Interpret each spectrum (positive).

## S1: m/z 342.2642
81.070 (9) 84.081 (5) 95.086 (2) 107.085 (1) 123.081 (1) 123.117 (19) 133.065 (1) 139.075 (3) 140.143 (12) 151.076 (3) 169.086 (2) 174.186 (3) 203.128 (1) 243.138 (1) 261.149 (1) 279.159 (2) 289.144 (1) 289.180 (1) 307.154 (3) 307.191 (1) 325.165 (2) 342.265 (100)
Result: Composition C19H36NO4+; not identified further. Class: Fatty Acyls. It comes off at 372 s.
Peaks: 81.070 = C6H9+ | 84.081 = C5H10N+ | 95.086 = C7H11+ | 107.085 = C8H11+ | 123.081 = C8H11O+ | 123.117 = C9H15+ | 133.065 = C9H9O+ | 139.075 = C8H11O2+ | 140.143 = C9H18N+ | 151.076 = C9H11O2+ | 169.086 = C9H13O3+ | 174.186 = C10H24NO+ | 203.128 = C10H19O4+ | 342.265 = precursor

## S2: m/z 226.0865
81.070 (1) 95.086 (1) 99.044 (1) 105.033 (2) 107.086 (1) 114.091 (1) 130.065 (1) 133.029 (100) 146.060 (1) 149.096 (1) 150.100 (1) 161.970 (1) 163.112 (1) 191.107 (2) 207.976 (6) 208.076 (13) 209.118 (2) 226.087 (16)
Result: C14H12NO2+; most likely C14H11NO2 as [M+H]+. No structure assigned. It comes off at 383 s.
Peaks: 133.029 = C8H5O2+ loss of C6H7N | 208.076 = C14H10NO+ loss of H2O | 226.087 = precursor

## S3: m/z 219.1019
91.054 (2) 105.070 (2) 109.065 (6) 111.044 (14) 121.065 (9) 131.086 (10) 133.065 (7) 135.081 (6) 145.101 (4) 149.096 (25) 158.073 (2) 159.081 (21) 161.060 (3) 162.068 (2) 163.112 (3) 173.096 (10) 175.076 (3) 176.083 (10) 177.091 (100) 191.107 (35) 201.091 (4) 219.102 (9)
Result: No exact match. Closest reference: 7,8-dihydroxy-3,5,7-trimethyl-8H-isochromen-6-one, CC1=CC2=C(C)C(=O)C(C)(O)C(O)C2=CO1 ([M+H-H2O]+ 205.0859), shifted by +14.0157 (+CH2). Ion formula C13H15O3+. The scaffold is a hypothesis. It comes off at 441 s.
Peaks: 91.054 = C7H7+ | 105.070 = C8H9+ | 109.065 = C7H9O+ | 121.065 = C8H9O+ loss of C5H6O2 | 131.086 = C10H11+ loss of C3H4O3 | 133.065 = C9H9O+ loss of C4H6O2 | 135.081 = C9H11O+ loss of C4H4O2 | 145.101 = C11H13+ loss of C2H2O3 | 149.096 = C10H13O+ loss of C3H2O2 | 159.081 = C11H11O+ loss of C2H4O2 | 161.060 = C10H9O2+ loss of C3H6O | 163.112 = C11H15O+ loss of C2O2 | 173.096 = C12H13O+ loss of CH2O2 | 175.076 = C11H11O2+ loss of C2H4O | 177.091 = C11H13O2+ loss of C2H2O | 191.107 = C12H15O2+ loss of CO | 219.102 = precursor

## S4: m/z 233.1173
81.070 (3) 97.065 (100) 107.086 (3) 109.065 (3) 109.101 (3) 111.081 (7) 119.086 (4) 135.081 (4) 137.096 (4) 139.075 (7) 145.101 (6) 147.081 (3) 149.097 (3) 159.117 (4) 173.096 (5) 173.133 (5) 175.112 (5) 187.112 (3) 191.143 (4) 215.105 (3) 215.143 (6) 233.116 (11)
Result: Composition C14H17O3+; not identified further. It comes off at 417 s.
Peaks: 97.065 = C6H9O+ | 111.081 = C7H11O+ | 135.081 = C9H11O+ loss of C5H6O2 | 137.096 = C9H13O+ loss of C5H4O2 | 139.075 = C8H11O2+ loss of C6H6O | 145.101 = C11H13+ loss of C3H4O3 | 173.096 = C12H13O+ loss of C2H4O2 | 175.112 = C12H15O+ loss of C2H2O2 | 233.116 = precursor

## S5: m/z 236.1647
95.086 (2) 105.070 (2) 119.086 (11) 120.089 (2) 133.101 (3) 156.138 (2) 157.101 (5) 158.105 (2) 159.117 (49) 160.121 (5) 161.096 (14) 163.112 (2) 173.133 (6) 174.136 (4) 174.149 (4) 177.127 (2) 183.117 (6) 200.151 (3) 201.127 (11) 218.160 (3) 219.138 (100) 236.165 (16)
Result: C14H22NO2+; most likely C14H18O2 as [M+NH4]+. No structure assigned. It comes off at 449 s.
Peaks: 119.086 = C9H11+ | 157.101 = C12H13+ loss of C2H9NO2 | 159.117 = C12H15+ loss of C2H7NO2 | 161.096 = C11H13O+ loss of C3H9NO | 173.133 = C13H17+ loss of CH5NO2 | 183.117 = C14H15+ loss of 2 H2O + NH3 | 201.127 = C14H17O+ loss of H2O + NH3 | 219.138 = C14H19O2+ loss of NH3 | 236.165 = precursor

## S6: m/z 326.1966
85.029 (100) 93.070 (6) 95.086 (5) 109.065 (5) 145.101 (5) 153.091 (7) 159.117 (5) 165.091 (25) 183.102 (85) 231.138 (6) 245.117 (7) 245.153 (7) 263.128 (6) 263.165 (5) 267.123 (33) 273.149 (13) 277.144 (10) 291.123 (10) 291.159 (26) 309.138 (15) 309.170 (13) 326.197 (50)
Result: Lipid: CAR 10:3;O (C17H27NO5, [M+H]+). Only the carbons, unsaturation and extra oxygens of the chain are known. It comes off at 394 s.
Peaks: 85.029 = C4H5O2+ | 93.070 = C7H9+ | 95.086 = C7H11+ | 109.065 = C7H9O+ | 145.101 = C11H13+ | 153.091 = C9H13O2+ | 159.117 = C12H15+ | 165.091 = C10H13O2+ | 183.102 = C10H15O3+ | 231.138 = C15H19O2+ loss of C2H9NO3 | 245.117 = C15H17O3+ loss of C2H11NO2 | 245.153 = C16H21O2+ loss of CH7NO3 | 263.128 = C15H19O4+ loss of C2H9NO | 263.165 = C16H23O3+ loss of CH5NO2 | 267.123 = C14H19O5+ loss of C3H9N | 273.149 = C17H21O3+ loss of 2 H2O + NH3 | 277.144 = C16H21O4+ loss of CH7NO | 291.159 = C17H23O4+ loss of H2O + NH3 | 309.170 = C17H25O5+ loss of NH3 | 326.197 = precursor

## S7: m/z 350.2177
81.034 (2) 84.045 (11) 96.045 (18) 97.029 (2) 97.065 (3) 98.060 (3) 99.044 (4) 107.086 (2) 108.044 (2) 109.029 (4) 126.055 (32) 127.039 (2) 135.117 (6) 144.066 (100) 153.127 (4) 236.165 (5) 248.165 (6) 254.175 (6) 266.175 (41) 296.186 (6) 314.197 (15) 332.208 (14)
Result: Composition C16H32NO7+; not identified further. It comes off at 361 s.
Peaks: 84.045 = C4H6NO+ | 96.045 = C5H6NO+ | 126.055 = C6H8NO2+ | 135.117 = C10H15+ | 144.066 = C6H10NO3+ | 236.165 = C14H22NO2+ | 248.165 = C15H22NO2+ | 254.175 = C14H24NO3+ loss of C2H8O4 | 266.175 = C15H24NO3+ loss of CH8O4 | 296.186 = C16H26NO4+ loss of 3 H2O | 314.197 = C16H28NO5+ loss of 2 H2O | 332.208 = C16H30NO6+ loss of H2O

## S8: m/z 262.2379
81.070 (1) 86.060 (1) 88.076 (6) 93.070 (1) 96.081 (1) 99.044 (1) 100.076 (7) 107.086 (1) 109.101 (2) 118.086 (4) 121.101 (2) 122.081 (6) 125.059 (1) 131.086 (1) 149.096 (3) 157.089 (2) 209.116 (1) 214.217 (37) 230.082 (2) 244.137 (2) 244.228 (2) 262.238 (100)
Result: Composition C14H32NO3+; not identified further. It comes off at 438 s.
Peaks: 88.076 = C4H10NO+ | 100.076 = C5H10NO+ | 109.101 = C8H13+ | 118.086 = C5H12NO2+ | 121.101 = C9H13+ | 122.081 = C4H12NO3+ | 214.217 = C13H28NO+ loss of CH4O2 | 244.228 = C14H30NO2+ loss of H2O | 262.238 = precursor

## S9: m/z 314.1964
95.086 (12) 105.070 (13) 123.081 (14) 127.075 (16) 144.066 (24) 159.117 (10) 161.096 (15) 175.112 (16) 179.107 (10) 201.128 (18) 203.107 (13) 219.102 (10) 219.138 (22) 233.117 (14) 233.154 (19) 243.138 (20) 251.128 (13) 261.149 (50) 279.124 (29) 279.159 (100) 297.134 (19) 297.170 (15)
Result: Composition C16H28NO5+; not identified further. It comes off at 360 s.
Peaks: 95.086 = C7H11+ | 105.070 = C8H9+ | 123.081 = C8H11O+ | 127.075 = C7H11O2+ | 159.117 = C12H15+ | 161.096 = C11H13O+ | 179.107 = C11H15O2+ | 201.128 = C14H17O+ | 203.107 = C13H15O2+ | 219.102 = C13H15O3+ loss of C3H13NO2 | 219.138 = C14H19O2+ loss of C2H9NO3 | 233.117 = C14H17O3+ loss of C2H11NO2 | 233.154 = C15H21O2+ loss of CH7NO3 | 243.138 = C16H19O2+ loss of H9NO3 | 251.128 = C14H19O4+ loss of C2H9NO | 261.149 = C16H21O3+ loss of 2 H2O + NH3 | 279.159 = C16H23O4+ loss of H2O + NH3 | 297.170 = C16H25O5+ loss of NH3

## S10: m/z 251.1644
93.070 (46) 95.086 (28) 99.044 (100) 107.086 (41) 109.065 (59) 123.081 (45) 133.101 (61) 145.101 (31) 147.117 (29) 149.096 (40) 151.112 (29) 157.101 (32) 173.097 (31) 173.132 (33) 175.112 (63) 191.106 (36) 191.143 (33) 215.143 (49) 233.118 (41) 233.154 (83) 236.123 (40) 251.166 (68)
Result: No confident match or formula. It comes off at 397 s.

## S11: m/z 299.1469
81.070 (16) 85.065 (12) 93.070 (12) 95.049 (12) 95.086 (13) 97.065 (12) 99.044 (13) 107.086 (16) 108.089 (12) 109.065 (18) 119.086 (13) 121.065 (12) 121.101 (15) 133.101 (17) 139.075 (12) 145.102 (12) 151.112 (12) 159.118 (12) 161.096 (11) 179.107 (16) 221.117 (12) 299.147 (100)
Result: C13H24NaO6+; most likely C13H24O6 as [M+Na]+. No structure assigned. Another ion of the same compound would help confirm this. It comes off at 393 s.
Peaks: 81.070 = C6H9+ | 85.065 = C5H9O+ | 93.070 = C7H9+ | 95.049 = C6H7O+ | 95.086 = C7H11+ | 97.065 = C6H9O+ | 99.044 = C5H7O2+ | 107.086 = C8H11+ | 109.065 = C7H9O+ | 119.086 = C9H11+ | 121.065 = C8H9O+ | 121.101 = C9H13+ | 133.101 = C10H13+ | 139.075 = C8H11O2+ | 145.102 = C11H13+ | 151.112 = C10H15O+ | 159.118 = C12H15+ | 161.096 = C11H13O+ | 179.107 = C11H15O2+ | 221.117 = C13H17O3+ loss of H7NaO3 | 299.147 = precursor

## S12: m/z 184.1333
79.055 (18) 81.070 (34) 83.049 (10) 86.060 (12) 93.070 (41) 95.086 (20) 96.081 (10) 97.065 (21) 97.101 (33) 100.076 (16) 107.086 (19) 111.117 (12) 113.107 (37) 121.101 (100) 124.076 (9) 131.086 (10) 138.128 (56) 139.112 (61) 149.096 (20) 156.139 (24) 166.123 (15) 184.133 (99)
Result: Composition C10H18NO2+; not identified further. It comes off at 397 s.
Peaks: 79.055 = C6H7+ | 81.070 = C6H9+ | 83.049 = C5H7O+ | 86.060 = C4H8NO+ loss of C6H10O | 93.070 = C7H9+ loss of C3H9NO2 | 95.086 = C7H11+ loss of C3H7NO2 | 96.081 = C6H10N+ loss of C4H8O2 | 97.065 = C6H9O+ loss of C4H9NO | 97.101 = C7H13+ loss of C3H5NO2 | 100.076 = C5H10NO+ loss of C5H8O | 107.086 = C8H11+ loss of C2H7NO2 | 111.117 = C8H15+ loss of C2H3NO2 | 121.101 = C9H13+ loss of CH5NO2 | 124.076 = C7H10NO+ loss of C3H8O | 131.086 = C10H11+ loss of 2 H2O + NH3 | 138.128 = C9H16N+ loss of CH2O2 | 139.112 = C9H15O+ loss of CH3NO | 149.096 = C10H13O+ loss of H2O + NH3 | 156.139 = C9H18NO+ loss of CO | 166.123 = C10H16NO+ loss of H2O | 184.133 = precursor

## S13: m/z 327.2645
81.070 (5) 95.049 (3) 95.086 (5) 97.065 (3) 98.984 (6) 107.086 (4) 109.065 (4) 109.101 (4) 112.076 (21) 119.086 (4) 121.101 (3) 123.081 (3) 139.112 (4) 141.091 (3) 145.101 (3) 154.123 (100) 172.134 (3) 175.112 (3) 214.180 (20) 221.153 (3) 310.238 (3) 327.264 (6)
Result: Composition C18H35N2O3+; not identified further. It comes off at 430 s.
Peaks: 81.070 = C6H9+ | 95.086 = C7H11+ | 107.086 = C8H11+ | 109.065 = C7H9O+ | 112.076 = C6H10NO+ | 119.086 = C9H11+ | 139.112 = C9H15O+ | 154.123 = C9H16NO+ | 214.180 = C12H24NO2+ | 327.264 = precursor

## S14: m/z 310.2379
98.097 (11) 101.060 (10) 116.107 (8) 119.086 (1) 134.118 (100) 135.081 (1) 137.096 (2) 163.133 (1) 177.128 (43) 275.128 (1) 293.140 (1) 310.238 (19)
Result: C18H32NO3+; most likely C18H31NO3 as [M+H]+. No structure assigned. Class: Benzene and substituted derivatives. It comes off at 374 s.
Peaks: 98.097 = C6H12N+ | 101.060 = C5H9O2+ | 116.107 = C6H14NO+ | 134.118 = C6H16NO2+ | 177.128 = C12H17O+ | 310.238 = precursor

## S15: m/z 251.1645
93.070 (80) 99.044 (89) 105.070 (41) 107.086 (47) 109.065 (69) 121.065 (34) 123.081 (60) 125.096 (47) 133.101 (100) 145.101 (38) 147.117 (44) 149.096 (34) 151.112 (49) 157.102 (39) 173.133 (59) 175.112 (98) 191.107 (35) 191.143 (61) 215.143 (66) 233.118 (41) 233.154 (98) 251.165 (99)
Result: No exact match. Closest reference: 5-hydroxyculmorin, CC1(C)C(O)CCC2(C)C3C(O)CC2(C)C(O)C31 ([M+H-H2O]+ 237.1849), shifted by +13.9793 (+O -H2). Ion formula C15H23O3+. The link is tentative. It comes off at 386 s.
Peaks: 93.070 = C7H9+ | 99.044 = C5H7O2+ | 105.070 = C8H9+ | 107.086 = C8H11+ | 109.065 = C7H9O+ | 121.065 = C8H9O+ | 123.081 = C8H11O+ | 125.096 = C8H13O+ | 133.101 = C10H13+ | 145.101 = C11H13+ | 147.117 = C11H15+ | 149.096 = C10H13O+ | 151.112 = C10H15O+ | 173.133 = C13H17+ loss of C2H6O3 | 175.112 = C12H15O+ loss of C3H8O2 | 191.107 = C12H15O2+ loss of C3H8O | 191.143 = C13H19O+ loss of C2H4O2 | 215.143 = C15H19O+ loss of 2 H2O | 233.154 = C15H21O2+ loss of H2O | 251.165 = precursor

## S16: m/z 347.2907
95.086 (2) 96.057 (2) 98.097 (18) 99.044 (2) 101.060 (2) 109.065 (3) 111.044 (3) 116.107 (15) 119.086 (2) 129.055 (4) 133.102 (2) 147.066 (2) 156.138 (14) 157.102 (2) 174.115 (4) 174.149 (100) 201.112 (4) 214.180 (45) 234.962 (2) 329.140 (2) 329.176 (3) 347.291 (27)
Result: Composition C18H39N2O4+; not identified further. It comes off at 399 s.
Peaks: 98.097 = C6H12N+ | 116.107 = C6H14NO+ | 156.138 = C9H18NO+ | 174.149 = C9H20NO2+ | 214.180 = C12H24NO2+ | 347.291 = precursor

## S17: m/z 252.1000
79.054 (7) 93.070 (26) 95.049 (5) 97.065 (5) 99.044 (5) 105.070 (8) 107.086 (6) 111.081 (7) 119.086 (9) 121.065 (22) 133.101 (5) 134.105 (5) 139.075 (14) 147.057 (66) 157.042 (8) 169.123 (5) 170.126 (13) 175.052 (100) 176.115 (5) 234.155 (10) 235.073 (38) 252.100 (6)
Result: C10H19ClNO4+; most likely C10H15ClO4 as [M+NH4]+. No structure assigned. It comes off at 392 s.
Peaks: 79.054 = C6H7+ | 93.070 = C7H9+ | 95.049 = C6H7O+ | 97.065 = C6H9O+ | 99.044 = C5H7O2+ | 105.070 = C8H9+ | 107.086 = C8H11+ | 111.081 = C7H11O+ | 119.086 = C9H11+ | 121.065 = C8H9O+ | 133.101 = C10H13+ | 139.075 = C8H11O2+ | 147.057 = C7H12ClO+ | 157.042 = C8H10ClO+ loss of C2H9NO3 | 169.123 = C10H17O2+ loss of H2ClNO2 | 175.052 = C8H12ClO2+ loss of C2H7NO2 | 235.073 = C10H16ClO4+ loss of NH3 | 252.100 = precursor

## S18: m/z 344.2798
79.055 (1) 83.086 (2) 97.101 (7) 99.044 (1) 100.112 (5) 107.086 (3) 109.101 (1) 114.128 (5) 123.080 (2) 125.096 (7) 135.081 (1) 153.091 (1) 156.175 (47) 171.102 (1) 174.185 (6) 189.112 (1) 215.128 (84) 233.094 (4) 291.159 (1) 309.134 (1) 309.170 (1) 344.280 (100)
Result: Ion formula probably C19H38NO4+. It comes off at 398 s.
Peaks: 97.101 = C7H13+ | 100.112 = C6H14N+ | 114.128 = C7H16N+ | 125.096 = C8H13O+ | 156.175 = C10H22N+ | 174.185 = C10H24NO+ | 215.128 = C11H19O4+ | 344.280 = precursor

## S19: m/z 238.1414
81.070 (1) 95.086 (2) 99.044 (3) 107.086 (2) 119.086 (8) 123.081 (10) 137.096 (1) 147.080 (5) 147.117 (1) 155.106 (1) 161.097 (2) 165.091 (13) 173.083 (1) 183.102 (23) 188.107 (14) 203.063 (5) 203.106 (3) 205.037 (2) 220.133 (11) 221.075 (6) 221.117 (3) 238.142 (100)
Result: C11H21NNaO3+; most likely C11H21NO3 as [M+Na]+. No structure assigned. Another ion of the same compound would help confirm this. It comes off at 354 s.
Peaks: 81.070 = C6H9+ | 95.086 = C7H11+ | 99.044 = C5H7O2+ | 107.086 = C8H11+ | 119.086 = C9H11+ | 123.081 = C8H11O+ | 137.096 = C9H13O+ | 147.080 = C10H11O+ loss of CH10NNaO2 | 147.117 = C11H15+ loss of H6NNaO3 | 155.106 = C9H15O2+ loss of C2H6NNaO | 161.097 = C11H13O+ loss of H8NNaO2 | 165.091 = C10H13O2+ loss of CH8NNaO | 183.102 = C10H15O3+ loss of CH6NNa | 238.142 = precursor

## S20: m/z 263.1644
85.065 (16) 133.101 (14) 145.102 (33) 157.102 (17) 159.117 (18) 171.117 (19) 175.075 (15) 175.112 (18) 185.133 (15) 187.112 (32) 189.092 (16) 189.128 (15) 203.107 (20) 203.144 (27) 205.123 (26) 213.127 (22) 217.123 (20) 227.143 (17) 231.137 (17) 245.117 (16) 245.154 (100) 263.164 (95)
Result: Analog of parthenolide (C=C1C(=O)OC2C1CCC(C)=CCCC1(C)OC21); mass difference +14.0157, +CH2. So [M+H]+ of C16H22O3. The formula is firmer than the structure. It comes off at 470 s.
Peaks: 133.101 = C10H13+ | 145.102 = C11H13+ | 157.102 = C12H13+ | 159.117 = C12H15+ | 171.117 = C13H15+ loss of C3H8O3 | 175.075 = C11H11O2+ loss of C5H12O | 175.112 = C12H15O+ loss of C4H8O2 | 185.133 = C14H17+ loss of C2H6O3 | 187.112 = C13H15O+ loss of C3H8O2 | 189.092 = C12H13O2+ loss of C4H10O | 189.128 = C13H17O+ loss of C3H6O2 | 203.107 = C13H15O2+ loss of C3H8O | 203.144 = C14H19O+ loss of C2H4O2 | 205.123 = C13H17O2+ loss of C3H6O | 213.127 = C15H17O+ loss of CH6O2 | 217.123 = C14H17O2+ loss of C2H6O | 227.143 = C16H19O+ loss of 2 H2O | 245.154 = C16H21O2+ loss of H2O | 263.164 = precursor

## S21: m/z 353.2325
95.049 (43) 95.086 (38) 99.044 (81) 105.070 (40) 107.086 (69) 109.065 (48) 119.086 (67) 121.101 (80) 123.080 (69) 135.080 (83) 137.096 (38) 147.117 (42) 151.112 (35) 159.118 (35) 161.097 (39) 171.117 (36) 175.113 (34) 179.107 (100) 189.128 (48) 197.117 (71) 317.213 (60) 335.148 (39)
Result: C20H33O5+; most likely C20H32O5 as [M+H]+. No structure assigned. It comes off at 406 s.
Peaks: 95.049 = C6H7O+ | 95.086 = C7H11+ | 99.044 = C5H7O2+ | 105.070 = C8H9+ | 107.086 = C8H11+ | 109.065 = C7H9O+ | 119.086 = C9H11+ | 121.101 = C9H13+ | 123.080 = C8H11O+ | 135.080 = C9H11O+ | 137.096 = C9H13O+ | 147.117 = C11H15+ | 151.112 = C10H15O+ | 159.118 = C12H15+ | 161.097 = C11H13O+ | 171.117 = C13H15+ | 175.113 = C12H15O+ | 179.107 = C11H15O2+ | 189.128 = C13H17O+ | 197.117 = C11H17O3+

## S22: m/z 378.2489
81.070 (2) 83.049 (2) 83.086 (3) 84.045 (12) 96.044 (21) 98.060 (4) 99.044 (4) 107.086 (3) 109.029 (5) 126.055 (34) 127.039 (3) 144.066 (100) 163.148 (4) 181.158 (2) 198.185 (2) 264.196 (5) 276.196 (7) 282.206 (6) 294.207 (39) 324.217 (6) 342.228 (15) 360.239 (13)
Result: Composition C18H36NO7+; not identified further. It comes off at 457 s.
Peaks: 84.045 = C4H6NO+ | 96.044 = C5H6NO+ | 99.044 = C5H7O2+ | 109.029 = C6H5O2+ | 126.055 = C6H8NO2+ | 144.066 = C6H10NO3+ | 264.196 = C16H26NO2+ | 276.196 = C17H26NO2+ | 282.206 = C16H28NO3+ loss of C2H8O4 | 294.207 = C17H28NO3+ loss of CH8O4 | 324.217 = C18H30NO4+ loss of 3 H2O | 342.228 = C18H32NO5+ loss of 2 H2O | 360.239 = C18H34NO6+ loss of H2O

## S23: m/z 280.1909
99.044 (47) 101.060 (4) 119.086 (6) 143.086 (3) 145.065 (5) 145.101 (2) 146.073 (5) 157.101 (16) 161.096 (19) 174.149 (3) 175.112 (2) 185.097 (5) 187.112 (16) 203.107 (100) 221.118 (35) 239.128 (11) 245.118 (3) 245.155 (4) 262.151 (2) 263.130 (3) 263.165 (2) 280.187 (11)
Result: Composition C16H26NO3+; not identified further. It comes off at 436 s.
Peaks: 99.044 = C5H7O2+ | 119.086 = C9H11+ | 145.065 = C10H9O+ | 161.096 = C11H13O+ | 185.097 = C13H13O+ loss of C3H13NO2 | 187.112 = C13H15O+ loss of C3H11NO2 | 203.107 = C13H15O2+ loss of C3H11NO | 221.118 = C13H17O3+ loss of C3H9N | 245.155 = C16H21O2+ loss of H2O + NH3

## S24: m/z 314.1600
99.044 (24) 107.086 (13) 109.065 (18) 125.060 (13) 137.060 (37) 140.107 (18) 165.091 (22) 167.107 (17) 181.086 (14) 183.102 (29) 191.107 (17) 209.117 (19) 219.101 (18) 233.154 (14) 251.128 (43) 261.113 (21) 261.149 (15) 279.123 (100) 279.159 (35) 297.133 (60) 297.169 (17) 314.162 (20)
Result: Composition C15H24NO6+; not identified further. It comes off at 408 s.
Peaks: 99.044 = C5H7O2+ | 107.086 = C8H11+ | 109.065 = C7H9O+ | 125.060 = C7H9O2+ | 137.060 = C8H9O2+ | 165.091 = C10H13O2+ | 167.107 = C10H15O2+ | 181.086 = C10H13O3+ | 183.102 = C10H15O3+ | 191.107 = C12H15O2+ | 209.117 = C12H17O3+ | 219.101 = C13H15O3+ loss of C2H9NO3 | 251.128 = C14H19O4+ loss of CH5NO2 | 261.113 = C15H17O4+ loss of 2 H2O + NH3 | 279.123 = C15H19O5+ loss of H2O + NH3 | 297.133 = C15H21O6+ loss of NH3 | 314.162 = precursor

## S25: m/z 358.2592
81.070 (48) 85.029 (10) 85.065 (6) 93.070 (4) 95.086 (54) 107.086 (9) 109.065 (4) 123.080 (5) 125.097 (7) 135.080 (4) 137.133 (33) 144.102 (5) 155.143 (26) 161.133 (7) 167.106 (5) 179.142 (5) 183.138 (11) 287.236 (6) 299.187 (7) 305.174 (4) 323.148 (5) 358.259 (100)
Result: Composition C19H36NO5+; not identified further. It comes off at 442 s.
Peaks: 81.070 = C6H9+ | 85.029 = C4H5O2+ | 85.065 = C5H9O+ | 93.070 = C7H9+ | 95.086 = C7H11+ | 107.086 = C8H11+ | 109.065 = C7H9O+ | 123.080 = C8H11O+ | 125.097 = C8H13O+ | 135.080 = C9H11O+ | 137.133 = C10H17+ | 144.102 = C7H14NO2+ | 155.143 = C10H19O+ | 161.133 = C12H17+ | 167.106 = C10H15O2+ | 179.142 = C12H19O+ | 183.138 = C11H19O2+ | 299.187 = C16H27O5+ loss of C3H9N | 358.259 = precursor

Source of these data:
Source given for the study: environmental samples
Instrument: Q Exactive
Study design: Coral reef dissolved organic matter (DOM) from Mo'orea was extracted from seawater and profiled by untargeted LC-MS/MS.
Material: seawater DOM (PPL extract)
Setting: coral reef, Mo'orea
Method: Q Exactive LC-MS/MS, PPL extract
Study: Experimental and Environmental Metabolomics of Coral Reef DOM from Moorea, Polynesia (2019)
